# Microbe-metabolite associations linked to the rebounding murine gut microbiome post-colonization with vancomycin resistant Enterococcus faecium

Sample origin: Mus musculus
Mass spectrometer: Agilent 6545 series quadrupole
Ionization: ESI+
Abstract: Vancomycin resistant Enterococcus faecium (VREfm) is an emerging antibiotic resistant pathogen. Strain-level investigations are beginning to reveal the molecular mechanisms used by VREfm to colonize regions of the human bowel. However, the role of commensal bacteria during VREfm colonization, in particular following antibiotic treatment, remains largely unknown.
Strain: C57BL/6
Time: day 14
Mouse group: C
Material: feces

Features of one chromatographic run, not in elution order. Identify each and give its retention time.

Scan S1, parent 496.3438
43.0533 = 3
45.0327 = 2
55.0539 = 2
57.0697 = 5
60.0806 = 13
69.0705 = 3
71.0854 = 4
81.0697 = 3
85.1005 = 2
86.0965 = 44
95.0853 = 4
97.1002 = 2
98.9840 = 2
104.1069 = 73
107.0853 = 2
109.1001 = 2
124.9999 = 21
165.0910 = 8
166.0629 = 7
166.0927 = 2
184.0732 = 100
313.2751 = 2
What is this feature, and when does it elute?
Fragments are those of a lysophosphatidylcholine. Mass fits LPC 16:0, C24H50NO7P, as [M+H]+. Retention time: 3.9 min.
Fragment ions: 57.0697 = C4H9+ | 60.0806 = C3H10N+ | 86.0965 = C5H12N+ | 95.0853 = C7H11+ | 104.1069 = C5H14NO+ | 124.9999 = C2H6O4P+ | 165.0910 = C10H13O2+ | 166.0629 = C5H13NO3P+ | 184.0732 = C5H15NO4P+

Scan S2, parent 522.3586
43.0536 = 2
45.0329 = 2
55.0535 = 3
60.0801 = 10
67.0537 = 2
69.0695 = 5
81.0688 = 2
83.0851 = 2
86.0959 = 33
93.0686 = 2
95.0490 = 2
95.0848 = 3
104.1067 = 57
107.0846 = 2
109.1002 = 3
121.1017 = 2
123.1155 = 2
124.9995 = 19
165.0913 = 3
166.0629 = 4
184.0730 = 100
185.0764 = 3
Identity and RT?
Level 3: LPC 18:1 | C26H52NO7P | [M+H]+. Retention time: 4.0 min.
Fragment ions: 60.0801 = C3H10N+ | 69.0695 = C5H9+ | 86.0959 = C5H12N+ | 104.1067 = C5H14NO+ | 124.9995 = C2H6O4P+ | 166.0629 = C5H13NO3P+ | 184.0730 = C5H15NO4P+

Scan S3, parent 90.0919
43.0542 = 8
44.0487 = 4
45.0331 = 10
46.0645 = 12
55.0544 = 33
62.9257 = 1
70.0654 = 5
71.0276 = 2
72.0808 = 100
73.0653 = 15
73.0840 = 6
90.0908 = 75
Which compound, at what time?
Likely formula C4H11NO ([M+H]+, ion C4H12NO+). Likely class: Organonitrogen compounds. (p = 1.00). Retention time: 2.3 min.
Candidates for C4H11NO [M+H]+, with the chance of each: Dimethylethanolamine, CN(C)CCO (0.40) | 4-Amino-1-butanol, NCCCCO (0.09) | 3-aminobutan-2-ol, CC(N)C(C)O (0.04) | something else (0.47)
Fragment ions: 43.0542 = C3H7+ | 44.0487 = C2H6N+ | 45.0331 = C2H5O+ | 46.0645 = C2H8N+ | 55.0544 = C4H7+ | 72.0808 = C4H10N+ | 73.0653 = C4H9O+ | 90.0908 = C4H12NO+ (precursor)

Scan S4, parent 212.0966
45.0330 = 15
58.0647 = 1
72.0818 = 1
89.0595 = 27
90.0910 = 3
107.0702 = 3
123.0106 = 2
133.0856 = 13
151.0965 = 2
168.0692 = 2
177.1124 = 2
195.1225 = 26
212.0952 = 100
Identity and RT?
Ion formula C7H18NO4S+; adduct and structure open. Likely class: Organic sulfonic acids and derivatives. (p = 0.96). Retention time: 4.6 min.
Fragment ions: 45.0330 = C2H5O+ | 89.0595 = C4H9O2+ | 90.0910 = C4H12NO+ | 107.0702 = C4H11O3+ | 123.0106 = C3H7O3S+ | 133.0856 = C6H13O3+ | 151.0965 = C6H15O4+ | 168.0692 = C5H14NO3S+ | 212.0952 = C7H18NO4S+ (precursor)

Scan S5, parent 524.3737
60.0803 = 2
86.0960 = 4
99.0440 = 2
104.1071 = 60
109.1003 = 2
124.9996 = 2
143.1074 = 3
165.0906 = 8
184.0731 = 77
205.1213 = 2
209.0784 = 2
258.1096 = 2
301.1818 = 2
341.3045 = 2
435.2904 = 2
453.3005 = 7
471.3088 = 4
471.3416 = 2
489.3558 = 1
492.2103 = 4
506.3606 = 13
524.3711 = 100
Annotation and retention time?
Level 3: LPC 18:0 | C26H54NO7P | [M+H]+. Retention time: 3.8 min.
Fragment ions: 86.0960 = C5H12N+ | 104.1071 = C5H14NO+ | 165.0906 = C10H13O2+ | 184.0731 = C5H15NO4P+ | 506.3606 = C26H53NO6P+ | 524.3711 = C26H55NO7P+ (precursor)

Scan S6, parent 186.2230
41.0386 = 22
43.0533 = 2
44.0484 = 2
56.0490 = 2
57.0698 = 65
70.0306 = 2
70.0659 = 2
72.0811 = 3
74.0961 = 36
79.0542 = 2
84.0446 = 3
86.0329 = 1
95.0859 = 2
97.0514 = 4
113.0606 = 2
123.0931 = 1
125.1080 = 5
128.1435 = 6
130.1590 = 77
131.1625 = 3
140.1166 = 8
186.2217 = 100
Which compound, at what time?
Ion formula C12H28N+; adduct and structure open. Likely class: Organonitrogen compounds. (p = 1.00). Retention time: 3.0 min.
Fragment ions: 41.0386 = C3H5+ | 57.0698 = C4H9+ | 72.0811 = C4H10N+ | 74.0961 = C4H12N+ | 128.1435 = C8H18N+ | 130.1590 = C8H20N+ | 186.2217 = C12H28N+ (precursor)

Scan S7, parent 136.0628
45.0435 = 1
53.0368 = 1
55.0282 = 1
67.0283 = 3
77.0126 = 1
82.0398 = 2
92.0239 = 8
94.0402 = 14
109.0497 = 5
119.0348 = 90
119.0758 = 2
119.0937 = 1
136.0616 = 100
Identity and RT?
Neutral formula C5H5N5 ([M+H]+); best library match Adenine, SMILES Nc1ncnc2[nH]cnc12. (Organoheterocyclic compounds > Imidazopyrimidines). Retention time: 9.7 min.
Fragment ions: 67.0283 = C3H3N2+ | 82.0398 = C3H4N3+ | 92.0239 = C4H2N3+ | 94.0402 = C4H4N3+ | 119.0348 = C5H3N4+ | 136.0616 = C5H6N5+ (precursor)

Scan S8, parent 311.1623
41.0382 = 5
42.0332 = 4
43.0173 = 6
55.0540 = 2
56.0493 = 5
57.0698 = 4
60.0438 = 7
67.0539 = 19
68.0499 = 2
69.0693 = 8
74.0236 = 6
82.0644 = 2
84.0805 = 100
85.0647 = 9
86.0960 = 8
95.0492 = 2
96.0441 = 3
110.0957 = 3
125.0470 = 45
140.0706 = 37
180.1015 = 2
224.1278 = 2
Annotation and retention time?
Likely formula C15H22N2O5 ([M+H]+, ion C15H23N2O5+). Likely class: Carboxylic acids and derivatives. (p = 0.91). Retention time: 4.5 min.
Candidates for C15H22N2O5 [M+H]+, with the chance of each: COc1c(C)n(CCCCC(NC(C)=O)C(=O)O)ccc1=O (in silico) (0.10) | COc1cn(CCCCC(NC(C)=O)C(=O)O)c(C)cc1=O (in silico) (0.03) | something else (0.87)
Fragment ions: 41.0382 = C3H5+ | 43.0173 = C2H3O+ | 56.0493 = C3H6N+ | 60.0438 = C2H6NO+ | 67.0539 = C5H7+ | 69.0693 = C5H9+ | 74.0236 = C2H4NO2+ | 84.0805 = C5H10N+ | 85.0647 = C5H9O+ | 86.0960 = C5H12N+ | 125.0470 = C6H7NO2+• | 140.0706 = C7H10NO2+

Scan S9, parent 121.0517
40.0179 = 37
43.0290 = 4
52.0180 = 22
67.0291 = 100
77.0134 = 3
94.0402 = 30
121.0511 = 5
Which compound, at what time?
Level 2: Purine | C5H4N4 | [M+H]+ | c1ncc2nc[nH]c2n1. Retention time: 2.6 min.
Fragment ions: 40.0179 = C2H2N+ | 52.0180 = C3H2N+ | 67.0291 = C3H3N2+ | 94.0402 = C4H4N3+ | 121.0511 = C5H5N4+ (precursor)

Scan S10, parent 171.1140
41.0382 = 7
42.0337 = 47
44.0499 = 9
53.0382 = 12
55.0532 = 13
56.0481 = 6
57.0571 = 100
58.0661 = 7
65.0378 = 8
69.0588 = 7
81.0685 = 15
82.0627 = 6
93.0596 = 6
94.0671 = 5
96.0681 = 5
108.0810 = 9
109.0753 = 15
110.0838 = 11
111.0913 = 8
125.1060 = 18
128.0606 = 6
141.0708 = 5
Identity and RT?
Likely formula C8H14N2O2 ([M+H]+, ion C8H15N2O2+). (p = 0.95). Retention time: 6.6 min.
Fragment ions: 41.0382 = C3H5+ | 42.0337 = C2H4N+ | 44.0499 = C2H6N+ | 53.0382 = C4H5+ | 58.0661 = C3H8N+ | 65.0378 = C5H5+ | 108.0810 = C7H10N+ | 109.0753 = C6H9N2+ | 111.0913 = C6H11N2+

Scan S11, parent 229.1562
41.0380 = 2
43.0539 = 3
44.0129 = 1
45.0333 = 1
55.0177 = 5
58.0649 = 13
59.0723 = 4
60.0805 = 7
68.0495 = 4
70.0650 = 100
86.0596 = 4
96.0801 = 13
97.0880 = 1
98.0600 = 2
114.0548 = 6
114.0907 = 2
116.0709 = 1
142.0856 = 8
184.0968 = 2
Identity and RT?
Ion formula C11H21N2O3+; adduct and structure open. Likely class: Carboxylic acids and derivatives. (p = 0.99). Retention time: 10.0 min.
Candidates for C11H20N2O3 [M]+, with the chance of each: Tmap, CC(C(=O)N1CCCC1C(=O)[O-])[N+](C)(C)C (0.30) | something else (0.70)
Fragment ions: 55.0177 = C3H3O+ | 58.0649 = C3H8N+ | 60.0805 = C3H10N+ | 68.0495 = C4H6N+ | 70.0650 = C4H8N+ | 96.0801 = C6H10N+ | 114.0548 = C5H8NO2+ | 142.0856 = C7H12NO2+

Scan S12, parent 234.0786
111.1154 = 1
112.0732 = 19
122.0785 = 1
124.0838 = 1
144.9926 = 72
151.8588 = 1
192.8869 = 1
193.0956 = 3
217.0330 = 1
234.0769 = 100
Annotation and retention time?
Likely formula C7H17NO4S ([M+Na]+, ion C7H17NNaO4S+). Likely class: Organic sulfonic acids and derivatives. (p = 0.97). Retention time: 3.0 min.
Candidates for C7H17NO4S [M+Na]+, with the chance of each: C[N+](C)(CCO)CCCS(=O)(=O)[O-] (0.32) | something else (0.68)
Fragment ions: 112.0732 = C4H11NNaO+ | 144.9926 = C3H6NaO3S+ | 234.0769 = C7H17NNaO4S+ (precursor)

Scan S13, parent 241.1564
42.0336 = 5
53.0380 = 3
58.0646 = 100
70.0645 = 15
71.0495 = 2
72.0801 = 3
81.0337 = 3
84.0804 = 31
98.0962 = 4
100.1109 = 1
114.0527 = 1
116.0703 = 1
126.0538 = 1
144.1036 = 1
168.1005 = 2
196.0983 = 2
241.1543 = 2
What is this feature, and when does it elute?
Ion formula C12H21N2O3+; adduct and structure open. Likely class: Carboxylic acids and derivatives. (p = 1.00). Retention time: 10.3 min.
Candidates, with the chance of each: N,N-dimethyl-prolyl-proline, C[N+]1(C)CCCC1C(=O)N1CCCC1C(=O)O as [M]+ (0.30) | CN(C)CCC=CC(=O)N1CCCC1C(=O)O as [M+H]+ (in silico) (0.03) | something else (0.67)
Fragment ions: 42.0336 = C2H4N+ | 58.0646 = C3H8N+ | 70.0645 = C4H8N+ | 84.0804 = C5H10N+ | 241.1543 = C12H21N2O3+ (precursor)

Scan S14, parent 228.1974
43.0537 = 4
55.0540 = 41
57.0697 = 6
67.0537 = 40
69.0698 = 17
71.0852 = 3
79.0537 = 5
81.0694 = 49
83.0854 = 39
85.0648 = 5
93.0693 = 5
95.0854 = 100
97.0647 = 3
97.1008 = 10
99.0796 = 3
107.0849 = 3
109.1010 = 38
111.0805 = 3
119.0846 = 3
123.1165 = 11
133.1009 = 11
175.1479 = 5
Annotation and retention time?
Ion formula C13H26NO2+; adduct and structure open. (p = 1.00). Retention time: 4.0 min.
Fragment ions: 55.0540 = C4H7+ | 57.0697 = C4H9+ | 67.0537 = C5H7+ | 69.0698 = C5H9+ | 79.0537 = C6H7+ | 81.0694 = C6H9+ | 83.0854 = C6H11+ | 85.0648 = C5H9O+ | 93.0693 = C7H9+ | 95.0854 = C7H11+ | 97.1008 = C7H13+ | 109.1010 = C8H13+ | 123.1165 = C9H15+ | 133.1009 = C10H13+ | 175.1479 = C13H19+

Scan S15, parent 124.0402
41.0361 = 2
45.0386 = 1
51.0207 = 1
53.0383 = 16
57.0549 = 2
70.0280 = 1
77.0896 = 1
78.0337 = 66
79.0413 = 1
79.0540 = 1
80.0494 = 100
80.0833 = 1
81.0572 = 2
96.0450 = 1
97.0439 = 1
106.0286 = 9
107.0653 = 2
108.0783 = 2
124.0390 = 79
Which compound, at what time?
Neutral formula C6H5NO2 ([M+H]+); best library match nicotinic acid, SMILES O=C(O)c1cccnc1. Alternative with the same formula: Isonicotinic acid (O=C(O)c1ccncc1). Retention time: 6.5 min.
Fragment ions: 53.0383 = C4H5+ | 78.0337 = C5H4N+ | 80.0494 = C5H6N+ | 106.0286 = C6H4NO+ | 124.0390 = C6H6NO2+ (precursor)

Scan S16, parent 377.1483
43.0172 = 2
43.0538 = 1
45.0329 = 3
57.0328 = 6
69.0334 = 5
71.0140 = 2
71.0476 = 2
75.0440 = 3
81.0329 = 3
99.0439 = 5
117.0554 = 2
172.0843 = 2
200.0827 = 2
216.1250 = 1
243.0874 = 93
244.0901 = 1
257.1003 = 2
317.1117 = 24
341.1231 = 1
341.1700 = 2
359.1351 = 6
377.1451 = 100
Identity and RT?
Neutral formula C17H20N4O6 ([M+H]+); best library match Riboflavin, SMILES Cc1cc2nc3c(=O)[nH]c(=O)nc-3n(CC(O)C(O)C(O)CO)c2cc1C. Class: Organoheterocyclic compounds > Pteridines and derivatives. Retention time: 8.3 min.
Fragment ions: 57.0328 = C3H5O+ | 69.0334 = C4H5O+ | 75.0440 = C3H7O2+ | 81.0329 = C5H5O+ | 99.0439 = C5H7O2+ | 117.0554 = C5H9O3+ | 243.0874 = C12H11N4O2+ | 341.1231 = C17H17N4O4+ | 359.1351 = C17H19N4O5+ | 377.1451 = C17H21N4O6+ (precursor)

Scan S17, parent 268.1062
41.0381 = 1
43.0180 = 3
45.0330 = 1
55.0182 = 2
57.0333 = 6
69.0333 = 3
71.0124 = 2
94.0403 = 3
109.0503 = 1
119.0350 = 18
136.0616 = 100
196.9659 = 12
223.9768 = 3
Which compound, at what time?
Neutral formula C10H13N5O4 ([M+H]+); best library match Adenosine, SMILES Nc1ncnc2c1ncn2C1OC(CO)C(O)C1O. Isomers are not excluded. Retention time: 9.1 min.
Fragment ions: 55.0182 = C3H3O+ | 57.0333 = C3H5O+ | 94.0403 = C4H4N3+ | 119.0350 = C5H3N4+ | 136.0616 = C5H6N5+ protonated adenine
